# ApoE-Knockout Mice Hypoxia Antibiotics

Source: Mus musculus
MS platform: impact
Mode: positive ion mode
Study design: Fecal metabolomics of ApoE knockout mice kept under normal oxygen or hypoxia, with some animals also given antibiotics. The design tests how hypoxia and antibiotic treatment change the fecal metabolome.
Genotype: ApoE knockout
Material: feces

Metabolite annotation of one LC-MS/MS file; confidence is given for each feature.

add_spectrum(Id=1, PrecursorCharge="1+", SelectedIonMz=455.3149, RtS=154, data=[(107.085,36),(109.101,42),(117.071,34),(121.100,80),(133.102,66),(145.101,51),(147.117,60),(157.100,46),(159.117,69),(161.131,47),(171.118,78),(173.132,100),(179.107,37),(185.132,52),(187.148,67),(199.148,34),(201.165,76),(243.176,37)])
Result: Ion formula C29H43O4+; adduct and structure open.
Annotated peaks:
  199.148 C15H19+
  187.148 C14H19+
  185.132 C14H17+
  179.107 C11H15O2+
  173.132 C13H17+
  159.117 C12H15+
  147.117 C11H15+
  145.101 C11H13+
  121.100 C9H13+
  109.101 C8H13+
  107.085 C8H11+

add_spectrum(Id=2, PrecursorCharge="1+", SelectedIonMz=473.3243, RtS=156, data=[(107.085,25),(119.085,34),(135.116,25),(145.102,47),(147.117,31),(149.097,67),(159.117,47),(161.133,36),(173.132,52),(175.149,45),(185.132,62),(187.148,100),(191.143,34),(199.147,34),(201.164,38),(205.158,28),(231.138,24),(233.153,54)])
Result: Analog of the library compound (C=C(C)C1CCC2(C(=O)O)CCC3(C)C(CCC4C5(C)CCC(=O)C(C)(C)C5C(O)CC43C)C12); mass difference +1.9793, +O -CH2. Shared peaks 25, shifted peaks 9. So [M+H]+ of C29H44O5. Treat the relationship as a lead only.
Annotated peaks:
  233.153 C15H21O2+
  205.158 C14H21O+
  201.164 C15H21+
  199.147 C15H19+
  191.143 C13H19O+
  187.148 C14H19+
  185.132 C14H17+
  175.149 C13H19+
  173.132 C13H17+
  161.133 C12H17+
  159.117 C12H15+
  149.097 C10H13O+
  147.117 C11H15+
  145.102 C11H13+
  119.085 C9H11+
  107.085 C8H11+

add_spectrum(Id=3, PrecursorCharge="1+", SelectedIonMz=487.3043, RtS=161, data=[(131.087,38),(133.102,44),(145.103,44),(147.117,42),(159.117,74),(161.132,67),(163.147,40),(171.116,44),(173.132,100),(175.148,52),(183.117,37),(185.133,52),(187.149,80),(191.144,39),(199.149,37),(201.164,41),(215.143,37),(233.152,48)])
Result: Ion formula C29H43O6+; adduct and structure open.
Annotated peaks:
  233.152 C15H21O2+
  215.143 C15H19O+
  201.164 C15H21+
  199.149 C15H19+
  191.144 C13H19O+
  187.149 C14H19+
  185.133 C14H17+
  183.117 C14H15+
  175.148 C13H19+
  173.132 C13H17+
  171.116 C13H15+
  163.147 C12H19+
  161.132 C12H17+
  159.117 C12H15+
  147.117 C11H15+
  133.102 C10H13+

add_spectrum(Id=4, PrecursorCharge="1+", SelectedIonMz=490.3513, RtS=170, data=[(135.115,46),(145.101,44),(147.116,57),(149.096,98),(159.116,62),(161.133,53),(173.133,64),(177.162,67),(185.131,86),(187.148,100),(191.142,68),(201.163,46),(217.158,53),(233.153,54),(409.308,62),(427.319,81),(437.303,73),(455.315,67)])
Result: Ion C29H48NO5+, likely [M+NH4]+ of C29H44O5; structure open.
Annotated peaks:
  455.315 C29H43O4+ loss of H2O + NH3
  437.303 C29H41O3+ loss of 2 H2O + NH3
  427.319 C28H43O3+ loss of CH5NO2
  409.308 C28H41O2+ loss of CH7NO3
  233.153 C15H21O2+
  217.158 C15H21O+
  201.163 C15H21+
  191.142 C13H19O+
  187.148 C14H19+
  185.131 C14H17+
  173.133 C13H17+
  161.133 C12H17+
  159.116 C12H15+
  149.096 C10H13O+
  147.116 C11H15+
  145.101 C11H13+

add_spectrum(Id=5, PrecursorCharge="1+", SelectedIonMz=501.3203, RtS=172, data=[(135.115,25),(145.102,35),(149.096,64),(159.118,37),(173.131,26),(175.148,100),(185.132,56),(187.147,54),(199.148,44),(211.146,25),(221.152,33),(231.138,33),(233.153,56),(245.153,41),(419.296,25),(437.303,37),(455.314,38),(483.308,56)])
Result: Ion formula C30H45O6+; adduct and structure open.
Annotated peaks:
  483.308 C30H43O5+ loss of H2O
  455.314 C29H43O4+ loss of CH2O2
  437.303 C29H41O3+ loss of CH2O2 + H2O
  419.296 C29H39O2+ loss of CH6O4
  245.153 C16H21O2+
  233.153 C15H21O2+
  231.138 C15H19O2+
  199.148 C15H19+
  187.147 C14H19+
  185.132 C14H17+
  175.148 C13H19+
  173.131 C13H17+
  149.096 C10H13O+
  145.102 C11H13+

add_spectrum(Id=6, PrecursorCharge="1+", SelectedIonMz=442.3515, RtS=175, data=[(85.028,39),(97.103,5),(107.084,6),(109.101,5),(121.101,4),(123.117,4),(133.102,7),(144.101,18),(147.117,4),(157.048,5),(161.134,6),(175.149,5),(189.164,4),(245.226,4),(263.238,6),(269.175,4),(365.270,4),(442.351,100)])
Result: Lipid: CAR 18:1;O (C25H47NO5, [M+H]+).
Annotated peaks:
  442.351 C25H48NO5+ precursor
  365.270 C22H37O4+ loss of C3H11NO
  269.175 C15H25O4+
  263.238 C18H31O+
  189.164 C14H21+
  147.117 C11H15+
  144.101 C7H14NO2+
  133.102 C10H13+
  123.117 C9H15+
  121.101 C9H13+
  109.101 C8H13+
  85.028 C4H5O2+

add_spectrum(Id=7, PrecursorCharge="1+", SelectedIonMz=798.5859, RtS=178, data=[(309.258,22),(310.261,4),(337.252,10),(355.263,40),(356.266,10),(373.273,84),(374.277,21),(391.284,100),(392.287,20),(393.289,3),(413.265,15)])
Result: Ion formula C48H80NO8+; adduct and structure open. Another ion of the same compound would help confirm this.
Annotated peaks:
  391.284 C24H39O4+
  373.273 C24H37O3+
  355.263 C24H35O2+
  337.252 C24H33O+
  309.258 C23H33+

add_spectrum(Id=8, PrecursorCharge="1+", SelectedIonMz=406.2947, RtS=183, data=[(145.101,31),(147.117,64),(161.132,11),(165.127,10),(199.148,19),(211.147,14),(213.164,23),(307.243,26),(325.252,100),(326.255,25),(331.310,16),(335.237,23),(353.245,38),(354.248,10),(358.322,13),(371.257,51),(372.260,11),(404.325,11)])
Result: Ion C24H40NO4+, likely [M+NH4]+ of C24H36O4; structure open. Likely class: Steroids and steroid derivatives.
Structure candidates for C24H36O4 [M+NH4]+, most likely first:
  3,12-Diketocholanic acid, CC(CCC(=O)O)C1CCC2C3CCC4CC(=O)CCC4(C)C3CC(=O)C12C: 45%
  3,7-Diketocholanic acid, CC(CCC(=O)O)C1CCC2C3C(=O)CC4CC(=O)CCC4(C)C3CCC12C: 7%
  none of these: 48%
Annotated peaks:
  371.257 C24H35O3+ loss of H2O + NH3
  353.245 C24H33O2+ loss of 2 H2O + NH3
  335.237 C24H31O+ loss of H9NO3
  325.252 C23H33O+ loss of CH7NO3
  307.243 C23H31+ loss of CH9NO4
  213.164 C16H21+
  211.147 C16H19+
  199.148 C15H19+
  165.127 C11H17O+
  161.132 C12H17+
  147.117 C11H15+
  145.101 C11H13+

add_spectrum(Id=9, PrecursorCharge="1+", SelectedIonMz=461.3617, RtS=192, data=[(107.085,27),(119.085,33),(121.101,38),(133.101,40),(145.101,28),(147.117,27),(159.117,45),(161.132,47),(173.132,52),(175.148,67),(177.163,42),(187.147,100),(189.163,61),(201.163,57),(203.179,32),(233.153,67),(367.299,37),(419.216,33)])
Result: Ion C29H49O4+, likely [M+H]+ of C29H48O4; structure open.
Annotated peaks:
  367.299 C26H39O+ loss of C3H10O3
  233.153 C15H21O2+
  203.179 C15H23+
  201.163 C15H21+
  189.163 C14H21+
  187.147 C14H19+
  177.163 C13H21+
  175.148 C13H19+
  173.132 C13H17+
  161.132 C12H17+
  159.117 C12H15+
  147.117 C11H15+
  145.101 C11H13+
  133.101 C10H13+
  121.101 C9H13+
  119.085 C9H11+
  107.085 C8H11+

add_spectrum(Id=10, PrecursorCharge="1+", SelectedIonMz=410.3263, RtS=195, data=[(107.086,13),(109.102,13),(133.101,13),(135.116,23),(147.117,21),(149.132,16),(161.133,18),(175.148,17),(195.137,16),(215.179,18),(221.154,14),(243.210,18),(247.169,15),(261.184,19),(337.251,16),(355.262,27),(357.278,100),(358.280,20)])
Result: Level 3: C24H40O4 | [M+NH4]+ | Deoxycholic acid or isomer | CC(CCC(=O)O)C1CCC2C3CCC4CC(O)CCC4(C)C3CC(O)C12C The spectrum does not separate it from ChenoDeoxyCholic acid (CC(CCC(=O)O)C1CCC2C3C(O)CC4CC(O)CCC4(C)C3CCC12C).
Annotated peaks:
  357.278 C24H37O2+ loss of 2 H2O + NH3
  221.154 C14H21O2+
  215.179 C16H23+
  195.137 C12H19O2+
  175.148 C13H19+
  161.133 C12H17+
  149.132 C11H17+
  147.117 C11H15+
  135.116 C10H15+
  133.101 C10H13+
  109.102 C8H13+
  107.086 C8H11+

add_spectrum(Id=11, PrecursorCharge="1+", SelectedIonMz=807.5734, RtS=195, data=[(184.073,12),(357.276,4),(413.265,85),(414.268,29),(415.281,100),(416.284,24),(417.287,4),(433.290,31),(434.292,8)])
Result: Ion formula C48H80NaO8+; adduct and structure open.
Annotated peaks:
  415.281 C24H40NaO4+
  413.265 C24H38NaO4+
  184.073 C9H12O4+•

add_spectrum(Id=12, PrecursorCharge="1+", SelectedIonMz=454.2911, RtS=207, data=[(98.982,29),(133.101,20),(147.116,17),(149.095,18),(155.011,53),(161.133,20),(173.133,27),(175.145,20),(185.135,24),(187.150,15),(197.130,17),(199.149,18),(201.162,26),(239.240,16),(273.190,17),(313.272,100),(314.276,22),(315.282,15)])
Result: Fragments are those of a lysophosphatidylethanolamine. Mass fits LPE 16:0, C21H44NO7P, as [M+H]+. Branching and the place of the chain on the backbone are not determined.
Annotated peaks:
  313.272 C19H37O3+
  201.162 C15H21+
  197.130 C8H22O3P+
  173.133 C13H17+
  161.133 C12H17+
  155.011 C3H8O5P+
  147.116 C11H15+
  133.101 C10H13+

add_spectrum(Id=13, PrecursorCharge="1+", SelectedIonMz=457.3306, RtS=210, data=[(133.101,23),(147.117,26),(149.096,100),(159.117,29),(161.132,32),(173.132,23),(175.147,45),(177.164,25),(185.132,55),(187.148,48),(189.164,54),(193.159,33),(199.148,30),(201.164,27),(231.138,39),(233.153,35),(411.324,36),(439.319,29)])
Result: Ion formula C29H45O4+; adduct and structure open.
Annotated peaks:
  439.319 C29H43O3+ loss of H2O
  411.324 C28H43O2+ loss of CH2O2
  233.153 C15H21O2+
  231.138 C15H19O2+
  201.164 C15H21+
  199.148 C15H19+
  193.159 C13H21O+
  189.164 C14H21+
  187.148 C14H19+
  185.132 C14H17+
  177.164 C13H21+
  175.147 C13H19+
  173.132 C13H17+
  161.132 C12H17+
  159.117 C12H15+
  149.096 C10H13O+
  147.117 C11H15+
  133.101 C10H13+

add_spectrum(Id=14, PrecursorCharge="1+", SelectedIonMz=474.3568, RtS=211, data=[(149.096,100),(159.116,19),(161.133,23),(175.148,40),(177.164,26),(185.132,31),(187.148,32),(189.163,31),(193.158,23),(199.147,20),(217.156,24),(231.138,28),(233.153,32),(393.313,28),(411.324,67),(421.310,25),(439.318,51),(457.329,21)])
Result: Ion formula C29H48NO4+; adduct and structure open.
Annotated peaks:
  457.329 C29H45O4+ loss of NH3
  439.318 C29H43O3+ loss of H2O + NH3
  421.310 C29H41O2+ loss of 2 H2O + NH3
  411.324 C28H43O2+ loss of CH5NO2
  393.313 C28H41O+ loss of CH7NO3
  233.153 C15H21O2+
  231.138 C15H19O2+
  199.147 C15H19+
  193.158 C13H21O+
  189.163 C14H21+
  187.148 C14H19+
  185.132 C14H17+
  177.164 C13H21+
  175.148 C13H19+
  161.133 C12H17+
  159.116 C12H15+
  149.096 C10H13O+

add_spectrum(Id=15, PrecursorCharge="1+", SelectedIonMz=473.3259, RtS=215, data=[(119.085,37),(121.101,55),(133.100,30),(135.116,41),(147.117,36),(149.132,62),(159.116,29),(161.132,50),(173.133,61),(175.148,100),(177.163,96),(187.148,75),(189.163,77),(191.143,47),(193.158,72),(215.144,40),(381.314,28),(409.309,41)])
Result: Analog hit: a known compound | C=C(C)C1CCC2(C(=O)O)CCC3(C)C(CCC4C5(C)CCC(=O)C(C)(C)C5C(O)CC43C)C12 | [M+H]+ | delta +1.9793 | +O -CH2. 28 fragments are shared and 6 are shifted. Ion C29H45O5+, neutral C29H44O5. The formula is firmer than the structure.
Annotated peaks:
  409.309 C28H41O2+ loss of CH2O2 + H2O
  215.144 C15H19O+
  193.158 C13H21O+
  191.143 C13H19O+
  189.163 C14H21+
  187.148 C14H19+
  177.163 C13H21+
  175.148 C13H19+
  173.133 C13H17+
  161.132 C12H17+
  159.116 C12H15+
  149.132 C11H17+
  147.117 C11H15+
  135.116 C10H15+
  133.100 C10H13+
  121.101 C9H13+
  119.085 C9H11+

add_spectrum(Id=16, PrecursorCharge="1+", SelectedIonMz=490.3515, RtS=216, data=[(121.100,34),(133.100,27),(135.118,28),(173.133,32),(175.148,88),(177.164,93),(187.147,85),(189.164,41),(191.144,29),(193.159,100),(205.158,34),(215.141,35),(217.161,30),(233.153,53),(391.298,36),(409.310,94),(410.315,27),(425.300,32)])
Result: Ion C29H48NO5+, likely [M+NH4]+ of C29H44O5; structure open.
Annotated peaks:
  409.310 C28H41O2+ loss of CH7NO3
  391.298 C28H39O+ loss of CH9NO4
  233.153 C15H21O2+
  205.158 C14H21O+
  193.159 C13H21O+
  189.164 C14H21+
  187.147 C14H19+
  177.164 C13H21+
  175.148 C13H19+
  173.133 C13H17+
  121.100 C9H13+

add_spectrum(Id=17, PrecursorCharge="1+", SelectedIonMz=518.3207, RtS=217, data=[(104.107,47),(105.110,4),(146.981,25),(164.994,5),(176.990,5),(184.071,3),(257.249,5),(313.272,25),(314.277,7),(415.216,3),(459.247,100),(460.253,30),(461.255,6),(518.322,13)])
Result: C24H50NO7P, [M+Na]+: LPC 16:0 or an isomer (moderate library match).
Annotated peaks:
  518.322 C24H50NNaO7P+ precursor
  459.247 C21H41NaO7P+ loss of C3H9N
  313.272 C19H37O3+
  146.981 C2H5NaO4P+
  104.107 C5H14NO+

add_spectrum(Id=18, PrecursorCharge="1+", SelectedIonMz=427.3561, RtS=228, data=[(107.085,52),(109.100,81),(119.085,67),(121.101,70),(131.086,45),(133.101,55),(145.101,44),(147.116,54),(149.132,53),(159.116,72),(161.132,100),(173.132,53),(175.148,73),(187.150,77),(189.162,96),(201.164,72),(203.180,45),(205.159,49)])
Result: Best ion formula, uncertain: C29H47O2+.
Annotated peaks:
  205.159 C14H21O+
  203.180 C15H23+
  201.164 C15H21+
  189.162 C14H21+
  175.148 C13H19+
  173.132 C13H17+
  161.132 C12H17+
  159.116 C12H15+
  149.132 C11H17+
  147.116 C11H15+
  145.101 C11H13+
  133.101 C10H13+
  131.086 C10H11+
  121.101 C9H13+
  119.085 C9H11+
  109.100 C8H13+
  107.085 C8H11+

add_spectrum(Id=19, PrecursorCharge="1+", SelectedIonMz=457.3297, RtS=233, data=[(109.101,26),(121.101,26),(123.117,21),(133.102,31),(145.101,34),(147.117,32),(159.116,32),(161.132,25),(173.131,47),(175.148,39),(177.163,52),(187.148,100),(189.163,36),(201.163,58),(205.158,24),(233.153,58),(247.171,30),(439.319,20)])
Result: Ion C29H45O4+, likely [M+H]+ of C29H44O4; structure open.
Structure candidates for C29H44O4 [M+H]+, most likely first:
  30-Norhederagenin, C=C1CCC2(C(=O)O)CCC3(C)C(=CCC4C5(C)CCC(O)C(C)(CO)C5CCC43C)C2C1: 9%
  CC1CCCC2(C(=O)O)CCC3(C)C(=CCC4C5(C)CC(O)C(=O)C(C)(C)C5CCC43C)C12: 4%
  none of these: 87%
Annotated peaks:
  439.319 C29H43O3+ loss of H2O
  233.153 C15H21O2+
  205.158 C14H21O+
  201.163 C15H21+
  189.163 C14H21+
  187.148 C14H19+
  177.163 C13H21+
  175.148 C13H19+
  173.131 C13H17+
  161.132 C12H17+
  159.116 C12H15+
  147.117 C11H15+
  145.101 C11H13+
  133.102 C10H13+
  123.117 C9H15+
  121.101 C9H13+
  109.101 C8H13+

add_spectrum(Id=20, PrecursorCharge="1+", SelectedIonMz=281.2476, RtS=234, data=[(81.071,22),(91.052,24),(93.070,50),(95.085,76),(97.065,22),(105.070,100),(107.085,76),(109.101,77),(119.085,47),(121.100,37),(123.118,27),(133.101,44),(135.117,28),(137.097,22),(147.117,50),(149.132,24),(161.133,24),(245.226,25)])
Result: Ion formula C18H33O2+; adduct and structure open.
Annotated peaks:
  245.226 C18H29+ loss of 2 H2O
  149.132 C11H17+
  147.117 C11H15+
  135.117 C10H15+
  133.101 C10H13+
  121.100 C9H13+
  119.085 C9H11+
  109.101 C8H13+
  107.085 C8H11+
  105.070 C8H9+
  97.065 C6H9O+
  95.085 C7H11+
  93.070 C7H9+

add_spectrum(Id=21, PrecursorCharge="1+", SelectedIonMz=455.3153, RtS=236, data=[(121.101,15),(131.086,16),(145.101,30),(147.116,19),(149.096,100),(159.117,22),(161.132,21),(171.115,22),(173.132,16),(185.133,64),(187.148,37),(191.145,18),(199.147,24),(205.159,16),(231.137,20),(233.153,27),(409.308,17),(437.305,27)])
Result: Ion formula C29H43O4+; adduct and structure open.
Annotated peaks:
  437.305 C29H41O3+ loss of H2O
  409.308 C28H41O2+ loss of CH2O2
  233.153 C15H21O2+
  231.137 C15H19O2+
  205.159 C14H21O+
  199.147 C15H19+
  187.148 C14H19+
  185.133 C14H17+
  173.132 C13H17+
  161.132 C12H17+
  159.117 C12H15+
  149.096 C10H13O+
  147.116 C11H15+
  145.101 C11H13+
  131.086 C10H11+
  121.101 C9H13+

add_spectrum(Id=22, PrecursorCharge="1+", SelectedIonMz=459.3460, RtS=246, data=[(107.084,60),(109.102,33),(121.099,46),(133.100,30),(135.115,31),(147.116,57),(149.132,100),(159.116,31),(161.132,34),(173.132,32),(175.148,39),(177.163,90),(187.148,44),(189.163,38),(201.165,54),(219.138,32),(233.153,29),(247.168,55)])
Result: Ion C29H47O4+, likely [M+H]+ of C29H46O4; structure open. Likely class: Prenol lipids.
Annotated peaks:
  247.168 C16H23O2+
  233.153 C15H21O2+
  219.138 C14H19O2+
  201.165 C15H21+
  189.163 C14H21+
  187.148 C14H19+
  177.163 C13H21+
  175.148 C13H19+
  173.132 C13H17+
  161.132 C12H17+
  159.116 C12H15+
  149.132 C11H17+
  147.116 C11H15+
  109.102 C8H13+

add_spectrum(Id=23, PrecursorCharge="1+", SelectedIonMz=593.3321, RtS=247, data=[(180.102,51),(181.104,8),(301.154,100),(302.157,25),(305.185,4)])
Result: Ion formula C33H45N4O6+; adduct and structure open.
Annotated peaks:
  301.154 C17H21N2O3+
  180.102 C10H14NO2+

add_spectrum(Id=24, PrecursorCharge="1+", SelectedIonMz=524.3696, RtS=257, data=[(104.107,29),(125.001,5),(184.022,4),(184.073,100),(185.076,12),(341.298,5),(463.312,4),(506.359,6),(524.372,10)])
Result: Lipid: LPC 18:0 (C26H54NO7P, [M+H]+).
Annotated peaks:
  524.372 C26H55NO7P+ precursor
  506.359 C26H53NO6P+ loss of H2O
  184.073 C5H15NO4P+
  104.107 C5H14NO+

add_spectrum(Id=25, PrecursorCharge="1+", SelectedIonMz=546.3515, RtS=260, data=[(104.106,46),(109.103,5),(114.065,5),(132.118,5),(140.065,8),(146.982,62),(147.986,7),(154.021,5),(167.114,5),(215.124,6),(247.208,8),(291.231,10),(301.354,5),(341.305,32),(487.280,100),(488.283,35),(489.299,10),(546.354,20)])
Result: C26H54NO7P, [M+Na]+: LPC 18:0 or an isomer (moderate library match).
Annotated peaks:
  546.354 C26H54NNaO7P+ precursor
  487.280 C23H45NaO7P+ loss of C3H9N
  341.305 C21H41O3+
  146.982 C2H5NaO4P+
  104.106 C5H14NO+

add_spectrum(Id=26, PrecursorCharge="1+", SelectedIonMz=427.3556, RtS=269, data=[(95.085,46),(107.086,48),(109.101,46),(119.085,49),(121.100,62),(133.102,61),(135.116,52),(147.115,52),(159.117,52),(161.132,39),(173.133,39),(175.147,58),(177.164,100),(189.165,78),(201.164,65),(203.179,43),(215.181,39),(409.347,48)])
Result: Ion formula C29H47O2+; adduct and structure open.
Annotated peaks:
  409.347 C29H45O+ loss of H2O
  203.179 C15H23+
  201.164 C15H21+
  177.164 C13H21+
  175.147 C13H19+
  173.133 C13H17+
  161.132 C12H17+
  159.117 C12H15+
  135.116 C10H15+
  133.102 C10H13+
  121.100 C9H13+
  119.085 C9H11+
  109.101 C8H13+
  107.086 C8H11+
  95.085 C7H11+

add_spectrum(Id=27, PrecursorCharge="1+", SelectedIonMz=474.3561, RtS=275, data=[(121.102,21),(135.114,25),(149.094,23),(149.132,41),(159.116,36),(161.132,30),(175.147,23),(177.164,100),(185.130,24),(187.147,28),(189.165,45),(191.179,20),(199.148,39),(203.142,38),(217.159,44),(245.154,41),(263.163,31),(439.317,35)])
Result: Ion C29H48NO4+, likely [M+NH4]+ of C29H44O4; structure open.
Structure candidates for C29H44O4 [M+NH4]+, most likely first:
  CC(C)=CCCC1=C2C(CC3(C)C2CC(O)C2C4(C)CCC(O)C(C)C4CCC23C)OC1=O: 13%
  CC12CCC(C(=O)O)CC1C1=CC(=O)C3C4(C)CCC(O)C(C)(C)C4CCC3(C)C1(C)CC2: 5%
  none of these: 82%
Annotated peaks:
  263.163 C16H23O3+
  245.154 C16H21O2+
  217.159 C15H21O+
  203.142 C14H19O+
  199.148 C15H19+
  191.179 C14H23+
  189.165 C14H21+
  187.147 C14H19+
  177.164 C13H21+
  161.132 C12H17+
  159.116 C12H15+
  149.132 C11H17+

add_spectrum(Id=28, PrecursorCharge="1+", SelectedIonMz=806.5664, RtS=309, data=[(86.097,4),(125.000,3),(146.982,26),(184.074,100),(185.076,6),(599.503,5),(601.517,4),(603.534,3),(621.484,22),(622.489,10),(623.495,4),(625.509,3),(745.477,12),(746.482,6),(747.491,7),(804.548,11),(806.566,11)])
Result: Ion C46H81NO8P+, likely [M+H]+ of C46H80NO8P; structure open.
Annotated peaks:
  806.566 C46H81NO8P+ precursor
  747.491 C43H72O8P+ loss of C3H9N
  599.503 C39H67O4+
  184.074 C5H15NO4P+
  86.097 C5H12N+

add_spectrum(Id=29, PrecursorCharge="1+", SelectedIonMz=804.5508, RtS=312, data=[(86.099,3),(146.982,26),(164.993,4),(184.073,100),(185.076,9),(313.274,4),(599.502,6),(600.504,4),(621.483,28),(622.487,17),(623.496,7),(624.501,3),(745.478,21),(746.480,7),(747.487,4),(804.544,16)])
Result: Lipid PC 38:7 (C46H78NO8P, [M+H]+); chains and positions are not fixed.
Annotated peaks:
  804.544 C46H79NO8P+ precursor
  745.478 C43H70O8P+ loss of C3H9N
  599.502 C39H67O4+
  184.073 C5H15NO4P+
